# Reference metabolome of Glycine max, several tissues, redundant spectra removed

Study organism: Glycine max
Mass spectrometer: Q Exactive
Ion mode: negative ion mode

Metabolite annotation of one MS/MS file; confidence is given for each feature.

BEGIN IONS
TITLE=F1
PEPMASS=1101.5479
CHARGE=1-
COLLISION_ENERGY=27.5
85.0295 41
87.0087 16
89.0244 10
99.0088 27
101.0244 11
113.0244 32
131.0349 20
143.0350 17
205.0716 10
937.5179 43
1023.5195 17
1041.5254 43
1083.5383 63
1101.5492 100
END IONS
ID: Composition C54H85O23-; not identified further.
Assigned peaks: 85.0295 = C4H5O2- | 87.0087 = C3H3O3- | 89.0244 = C3H5O3- | 99.0088 = C4H3O3- | 101.0244 = C4H5O3- | 113.0244 = C5H5O3- | 131.0349 = C5H7O4- | 143.0350 = C6H7O4- | 205.0716 = C8H13O6- | 1023.5195 = C52H79O20- | 1041.5254 = C52H81O21- | 1083.5383 = C54H83O22- | 1101.5492 = C54H85O23- (precursor)

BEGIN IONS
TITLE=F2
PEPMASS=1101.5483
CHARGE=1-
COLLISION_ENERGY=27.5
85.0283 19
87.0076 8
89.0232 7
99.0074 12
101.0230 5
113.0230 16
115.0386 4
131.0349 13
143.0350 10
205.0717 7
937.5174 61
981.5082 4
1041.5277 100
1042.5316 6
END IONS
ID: Composition C54H85O23-; not identified further.
Assigned peaks: 131.0349 = C5H7O4- | 143.0350 = C6H7O4- | 205.0717 = C8H13O6- | 981.5082 = C50H77O19- | 1041.5277 = C52H81O21-

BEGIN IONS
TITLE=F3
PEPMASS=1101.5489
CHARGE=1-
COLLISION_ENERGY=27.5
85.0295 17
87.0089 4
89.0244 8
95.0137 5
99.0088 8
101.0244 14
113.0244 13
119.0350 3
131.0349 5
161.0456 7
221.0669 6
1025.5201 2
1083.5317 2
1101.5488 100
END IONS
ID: C54H85O23-; most likely C54H86O23 as [M-H]-. No structure assigned.
Assigned peaks: 85.0295 = C4H5O2- | 87.0089 = C3H3O3- | 89.0244 = C3H5O3- | 95.0137 = C5H3O2- | 99.0088 = C4H3O3- | 101.0244 = C4H5O3- | 113.0244 = C5H5O3- | 119.0350 = C4H7O4- | 131.0349 = C5H7O4- | 161.0456 = C6H9O5- | 221.0669 = C8H13O7- | 1025.5201 = C48H81O23- | 1101.5488 = C54H85O23- (precursor)

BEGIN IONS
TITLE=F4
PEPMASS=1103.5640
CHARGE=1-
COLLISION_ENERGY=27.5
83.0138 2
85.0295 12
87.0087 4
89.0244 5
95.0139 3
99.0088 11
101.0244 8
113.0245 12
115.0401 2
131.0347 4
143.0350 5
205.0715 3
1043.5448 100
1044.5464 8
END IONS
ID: C54H87O23-; most likely C52H84O21 as [M+CH3COO]-. No structure assigned.
Assigned peaks: 85.0295 = C4H5O2- | 89.0244 = C3H5O3- | 99.0088 = C4H3O3- | 101.0244 = C4H5O3- | 113.0245 = C5H5O3- | 131.0347 = C5H7O4- | 143.0350 = C6H7O4- | 1043.5448 = C52H83O21-

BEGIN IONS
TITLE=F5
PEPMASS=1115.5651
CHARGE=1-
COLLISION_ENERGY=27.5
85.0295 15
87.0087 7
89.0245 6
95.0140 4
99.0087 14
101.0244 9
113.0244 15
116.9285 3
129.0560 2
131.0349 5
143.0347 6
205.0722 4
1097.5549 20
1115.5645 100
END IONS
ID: C55H87O23-; most likely C55H88O23 as [M-H]-. No structure assigned.
Assigned peaks: 85.0295 = C4H5O2- | 87.0087 = C3H3O3- | 89.0245 = C3H5O3- | 95.0140 = C5H3O2- | 99.0087 = C4H3O3- | 101.0244 = C4H5O3- | 113.0244 = C5H5O3- | 129.0560 = C6H9O3- | 131.0349 = C5H7O4- | 143.0347 = C6H7O4- | 205.0722 = C8H13O6- | 1097.5549 = C55H85O22- | 1115.5645 = C55H87O23- (precursor)

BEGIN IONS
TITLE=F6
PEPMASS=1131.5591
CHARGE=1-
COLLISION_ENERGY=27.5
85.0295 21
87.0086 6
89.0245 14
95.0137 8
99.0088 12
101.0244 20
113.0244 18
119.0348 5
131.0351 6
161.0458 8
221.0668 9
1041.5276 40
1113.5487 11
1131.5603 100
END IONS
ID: C55H87O24-; most likely C55H88O24 as [M-H]-. No structure assigned.
Assigned peaks: 85.0295 = C4H5O2- | 87.0086 = C3H3O3- | 89.0245 = C3H5O3- | 95.0137 = C5H3O2- | 99.0088 = C4H3O3- | 101.0244 = C4H5O3- | 113.0244 = C5H5O3- | 119.0348 = C4H7O4- | 131.0351 = C5H7O4- | 161.0458 = C6H9O5- | 221.0668 = C8H13O7- | 1041.5276 = C52H81O21- | 1113.5487 = C55H85O23- | 1131.5603 = C55H87O24- (precursor)

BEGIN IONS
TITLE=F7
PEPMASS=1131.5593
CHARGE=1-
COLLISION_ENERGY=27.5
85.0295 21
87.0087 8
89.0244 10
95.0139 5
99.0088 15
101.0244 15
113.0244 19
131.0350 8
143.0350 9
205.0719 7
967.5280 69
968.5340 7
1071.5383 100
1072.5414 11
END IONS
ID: Composition C55H87O24-; not identified further.
Assigned peaks: 85.0295 = C4H5O2- | 87.0087 = C3H3O3- | 89.0244 = C3H5O3- | 95.0139 = C5H3O2- | 99.0088 = C4H3O3- | 101.0244 = C4H5O3- | 113.0244 = C5H5O3- | 131.0350 = C5H7O4- | 143.0350 = C6H7O4- | 205.0719 = C8H13O6- | 1071.5383 = C53H83O22-

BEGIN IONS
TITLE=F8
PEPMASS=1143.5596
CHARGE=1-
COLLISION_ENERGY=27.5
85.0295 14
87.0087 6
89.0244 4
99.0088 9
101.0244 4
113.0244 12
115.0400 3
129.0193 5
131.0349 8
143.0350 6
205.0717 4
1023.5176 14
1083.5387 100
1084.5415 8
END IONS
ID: Composition C56H87O24-; not identified further.
Assigned peaks: 85.0295 = C4H5O2- | 87.0087 = C3H3O3- | 99.0088 = C4H3O3- | 101.0244 = C4H5O3- | 113.0244 = C5H5O3- | 129.0193 = C5H5O4- | 131.0349 = C5H7O4- | 143.0350 = C6H7O4- | 1023.5176 = C52H79O20- | 1083.5387 = C54H83O22-

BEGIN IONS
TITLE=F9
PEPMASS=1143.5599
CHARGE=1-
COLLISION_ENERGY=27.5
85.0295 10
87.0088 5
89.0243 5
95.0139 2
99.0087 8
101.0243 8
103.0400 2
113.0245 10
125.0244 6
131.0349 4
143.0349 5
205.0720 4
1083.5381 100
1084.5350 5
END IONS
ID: Composition C56H87O24-; not identified further.
Assigned peaks: 85.0295 = C4H5O2- | 87.0088 = C3H3O3- | 89.0243 = C3H5O3- | 99.0087 = C4H3O3- | 101.0243 = C4H5O3- | 113.0245 = C5H5O3- | 125.0244 = C6H5O3- | 131.0349 = C5H7O4- | 143.0349 = C6H7O4- | 1083.5381 = C54H83O22-

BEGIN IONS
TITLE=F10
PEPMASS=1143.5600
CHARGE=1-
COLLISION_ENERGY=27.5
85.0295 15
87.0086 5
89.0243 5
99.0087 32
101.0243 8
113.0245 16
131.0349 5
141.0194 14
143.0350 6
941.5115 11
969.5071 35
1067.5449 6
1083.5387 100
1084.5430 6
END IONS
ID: Composition C56H87O24-; not identified further.
Assigned peaks: 85.0295 = C4H5O2- | 87.0086 = C3H3O3- | 89.0243 = C3H5O3- | 99.0087 = C4H3O3- | 101.0243 = C4H5O3- | 113.0245 = C5H5O3- | 131.0349 = C5H7O4- | 141.0194 = C6H5O4- | 143.0350 = C6H7O4- | 941.5115 = C48H77O18- | 1067.5449 = C54H83O21- | 1083.5387 = C54H83O22-

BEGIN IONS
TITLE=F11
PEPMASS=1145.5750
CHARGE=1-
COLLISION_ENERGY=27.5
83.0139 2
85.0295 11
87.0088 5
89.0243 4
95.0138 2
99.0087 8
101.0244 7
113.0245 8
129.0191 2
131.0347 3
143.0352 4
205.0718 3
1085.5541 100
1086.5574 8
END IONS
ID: Composition C56H89O24-; not identified further.
Assigned peaks: 85.0295 = C4H5O2- | 87.0088 = C3H3O3- | 99.0087 = C4H3O3- | 101.0244 = C4H5O3- | 113.0245 = C5H5O3- | 143.0352 = C6H7O4- | 1085.5541 = C54H85O22-

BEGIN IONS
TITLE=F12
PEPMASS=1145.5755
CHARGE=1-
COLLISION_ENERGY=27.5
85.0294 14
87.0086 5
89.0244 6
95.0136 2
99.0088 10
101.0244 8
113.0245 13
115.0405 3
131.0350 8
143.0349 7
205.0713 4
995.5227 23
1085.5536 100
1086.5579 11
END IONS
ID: Composition C56H89O24-; not identified further.
Assigned peaks: 85.0294 = C4H5O2- | 87.0086 = C3H3O3- | 89.0244 = C3H5O3- | 99.0088 = C4H3O3- | 101.0244 = C4H5O3- | 113.0245 = C5H5O3- | 131.0350 = C5H7O4- | 143.0349 = C6H7O4- | 1085.5536 = C54H85O22-

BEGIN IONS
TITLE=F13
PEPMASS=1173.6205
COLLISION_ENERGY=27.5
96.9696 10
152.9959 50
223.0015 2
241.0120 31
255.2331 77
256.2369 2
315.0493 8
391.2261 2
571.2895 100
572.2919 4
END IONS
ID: No confident match or formula.
